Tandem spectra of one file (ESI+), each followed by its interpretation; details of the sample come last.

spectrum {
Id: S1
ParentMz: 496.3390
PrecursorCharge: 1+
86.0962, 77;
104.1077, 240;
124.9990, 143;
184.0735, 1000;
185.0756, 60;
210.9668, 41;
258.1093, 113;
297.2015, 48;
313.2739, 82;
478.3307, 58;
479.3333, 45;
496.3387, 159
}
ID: Level 3: LPC 16:0 | C24H50NO7P | [M+H]+. Retention time: 6.6 min.
Peak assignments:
  86.0962 C5H12N+
  104.1077 C5H14NO+
  124.9990 C2H6O4P+
  184.0735 C5H15NO4P+
  258.1093 C8H21NO6P+
  313.2739 C19H37O3+
  478.3307 C24H49NO6P+ (H2O lost)
  496.3387 C24H51NO7P+ (precursor)

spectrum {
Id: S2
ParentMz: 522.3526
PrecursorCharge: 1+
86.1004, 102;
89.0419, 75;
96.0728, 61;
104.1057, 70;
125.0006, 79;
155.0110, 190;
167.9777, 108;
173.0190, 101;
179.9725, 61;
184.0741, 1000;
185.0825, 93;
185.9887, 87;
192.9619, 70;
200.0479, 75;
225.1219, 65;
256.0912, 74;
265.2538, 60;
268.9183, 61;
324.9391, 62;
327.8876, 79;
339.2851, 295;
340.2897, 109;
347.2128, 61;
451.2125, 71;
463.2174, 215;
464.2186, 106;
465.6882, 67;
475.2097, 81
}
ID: lysophosphatidylcholine; LPC 18:1; C26H52NO7P; [M+H]+. Retention time: 6.7 min.
Peak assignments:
  104.1057 C5H14NO+
  125.0006 C2H6O4P+
  173.0190 C3H10O6P+
  265.2538 C18H33O+

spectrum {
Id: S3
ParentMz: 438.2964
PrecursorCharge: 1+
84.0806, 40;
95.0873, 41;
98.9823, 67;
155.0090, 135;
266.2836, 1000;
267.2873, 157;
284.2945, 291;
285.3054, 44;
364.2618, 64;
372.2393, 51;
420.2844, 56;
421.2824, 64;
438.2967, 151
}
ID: Ion C21H45NO6P+, likely [M+H]+ of C21H44NO6P; structure open. Likely class: Glycerophospholipids. Confidence 0.93. Retention time: 6.7 min.
Peak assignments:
  84.0806 C5H10N+
  155.0090 C3H8O5P+
  266.2836 C18H36N+
  284.2945 C18H38NO+
  364.2618 C18H39NO4P+ (C3H6O2 lost)
  420.2844 C21H43NO5P+ (H2O lost)
  438.2967 C21H45NO6P+ (precursor)

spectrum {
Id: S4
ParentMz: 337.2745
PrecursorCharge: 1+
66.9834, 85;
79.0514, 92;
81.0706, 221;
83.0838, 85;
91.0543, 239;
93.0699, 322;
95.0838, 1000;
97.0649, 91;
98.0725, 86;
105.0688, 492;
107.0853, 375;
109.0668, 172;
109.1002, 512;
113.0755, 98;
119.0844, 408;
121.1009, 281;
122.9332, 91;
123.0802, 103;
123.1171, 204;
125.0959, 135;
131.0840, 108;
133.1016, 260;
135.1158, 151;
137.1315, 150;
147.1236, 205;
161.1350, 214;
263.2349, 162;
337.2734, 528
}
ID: Ion formula C21H37O3+; adduct and structure open. Confidence 0.98. Retention time: 7.7 min.
Peak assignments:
  81.0706 C6H9+
  83.0838 C6H11+
  91.0543 C7H7+
  93.0699 C7H9+
  95.0838 C7H11+
  97.0649 C6H9O+
  105.0688 C8H9+
  107.0853 C8H11+
  109.1002 C8H13+
  119.0844 C9H11+
  121.1009 C9H13+
  123.0802 C8H11O+
  123.1171 C9H15+
  125.0959 C8H13O+
  131.0840 C10H11+
  133.1016 C10H13+
  135.1158 C10H15+
  137.1315 C10H17+
  263.2349 C18H31O+ (C3H6O2 lost)
  337.2734 C21H37O3+ (precursor)

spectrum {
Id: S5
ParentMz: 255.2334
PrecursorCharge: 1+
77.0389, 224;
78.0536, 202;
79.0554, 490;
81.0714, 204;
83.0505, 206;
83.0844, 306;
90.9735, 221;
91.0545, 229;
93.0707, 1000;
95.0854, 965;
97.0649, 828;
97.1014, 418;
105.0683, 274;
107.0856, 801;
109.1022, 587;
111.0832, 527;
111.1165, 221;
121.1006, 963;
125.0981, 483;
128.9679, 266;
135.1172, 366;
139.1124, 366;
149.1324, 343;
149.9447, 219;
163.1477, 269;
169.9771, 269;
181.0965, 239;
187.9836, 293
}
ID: Ion formula C16H31O2+; adduct and structure open. Confidence 1.00. Retention time: 8.1 min.
Peak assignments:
  77.0389 C6H5+
  79.0554 C6H7+
  81.0714 C6H9+
  83.0505 C5H7O+
  83.0844 C6H11+
  91.0545 C7H7+
  93.0707 C7H9+
  95.0854 C7H11+
  97.0649 C6H9O+
  97.1014 C7H13+
  105.0683 C8H9+
  107.0856 C8H11+
  109.1022 C8H13+
  111.1165 C8H15+
  121.1006 C9H13+
  135.1172 C10H15+
  139.1124 C9H15O+

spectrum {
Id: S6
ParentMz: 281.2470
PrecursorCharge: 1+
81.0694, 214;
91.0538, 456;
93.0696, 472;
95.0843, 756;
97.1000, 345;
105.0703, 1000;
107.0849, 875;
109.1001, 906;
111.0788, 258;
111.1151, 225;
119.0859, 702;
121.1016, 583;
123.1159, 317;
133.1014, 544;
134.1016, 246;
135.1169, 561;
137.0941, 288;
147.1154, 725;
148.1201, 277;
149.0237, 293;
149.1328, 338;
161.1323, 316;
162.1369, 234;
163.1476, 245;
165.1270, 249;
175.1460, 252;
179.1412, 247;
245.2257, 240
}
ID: Ion formula C18H33O2+; adduct and structure open. Likely class: Fatty Acyls. Confidence 1.00. Retention time: 8.2 min.
Peak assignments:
  81.0694 C6H9+
  91.0538 C7H7+
  93.0696 C7H9+
  95.0843 C7H11+
  97.1000 C7H13+
  105.0703 C8H9+
  107.0849 C8H11+
  109.1001 C8H13+
  111.0788 C7H11O+
  111.1151 C8H15+
  119.0859 C9H11+
  121.1016 C9H13+
  123.1159 C9H15+
  133.1014 C10H13+
  135.1169 C10H15+
  147.1154 C11H15+
  149.1328 C11H17+
  163.1476 C12H19+
  165.1270 C11H17O+
  179.1412 C12H19O+
  245.2257 C18H29+ (2 H2O lost)

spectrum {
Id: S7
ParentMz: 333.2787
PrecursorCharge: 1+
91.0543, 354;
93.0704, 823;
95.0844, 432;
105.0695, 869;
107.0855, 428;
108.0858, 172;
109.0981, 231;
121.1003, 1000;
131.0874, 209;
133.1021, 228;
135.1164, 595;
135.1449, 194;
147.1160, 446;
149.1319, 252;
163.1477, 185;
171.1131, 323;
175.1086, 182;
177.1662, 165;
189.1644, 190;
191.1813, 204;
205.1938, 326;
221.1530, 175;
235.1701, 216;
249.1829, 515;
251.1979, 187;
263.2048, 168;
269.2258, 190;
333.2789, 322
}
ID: Tentative composition C22H37O2+. Confidence 0.86. Retention time: 8.7 min.
Peak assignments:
  91.0543 C7H7+
  93.0704 C7H9+
  95.0844 C7H11+
  105.0695 C8H9+
  107.0855 C8H11+
  121.1003 C9H13+
  133.1021 C10H13+
  135.1164 C10H15+
  147.1160 C11H15+
  149.1319 C11H17+
  163.1477 C12H19+
  189.1644 C14H21+
  205.1938 C15H25+
  221.1530 C14H21O2+
  235.1701 C15H23O2+ (C7H14 lost)
  249.1829 C16H25O2+ (C6H12 lost)
  251.1979 C16H27O2+ (C6H10 lost)
  269.2258 C20H29+ (C2H8O2 lost)
  333.2789 C22H37O2+ (precursor)

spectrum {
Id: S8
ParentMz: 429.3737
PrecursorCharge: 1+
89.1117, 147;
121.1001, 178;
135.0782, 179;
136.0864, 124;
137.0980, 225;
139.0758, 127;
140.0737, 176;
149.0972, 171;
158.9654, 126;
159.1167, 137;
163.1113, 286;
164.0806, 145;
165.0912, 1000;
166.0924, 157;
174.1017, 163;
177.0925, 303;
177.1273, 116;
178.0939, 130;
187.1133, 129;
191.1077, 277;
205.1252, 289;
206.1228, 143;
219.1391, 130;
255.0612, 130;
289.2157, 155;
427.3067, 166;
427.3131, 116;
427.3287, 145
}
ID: Ion formula C29H49O2+; adduct and structure open. Confidence 0.90. Retention time: 11.0 min.
Peak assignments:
  121.1001 C9H13+
  139.0758 C8H11O2+
  149.0972 C10H13O+
  159.1167 C12H15+
  163.1113 C11H15O+
  165.0912 C10H13O2+
  177.0925 C11H13O2+
  177.1273 C12H17O+
  187.1133 C13H15O+
  191.1077 C12H15O2+
  219.1391 C14H19O2+
  289.2157 C19H29O2+

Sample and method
Source: Homo sapiens
Mass spectrometer: maXis
Preparation in this study: Breast milk extracted with different solvents; C18 reversed-phase UHPLC, Bruker maXis Impact, positive mode LC-MS/MS.
Material: breast milk
Method: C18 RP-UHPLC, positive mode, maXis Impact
Dilution factor: 1
Study: Breast Milk metabolomics - Solvent Screen
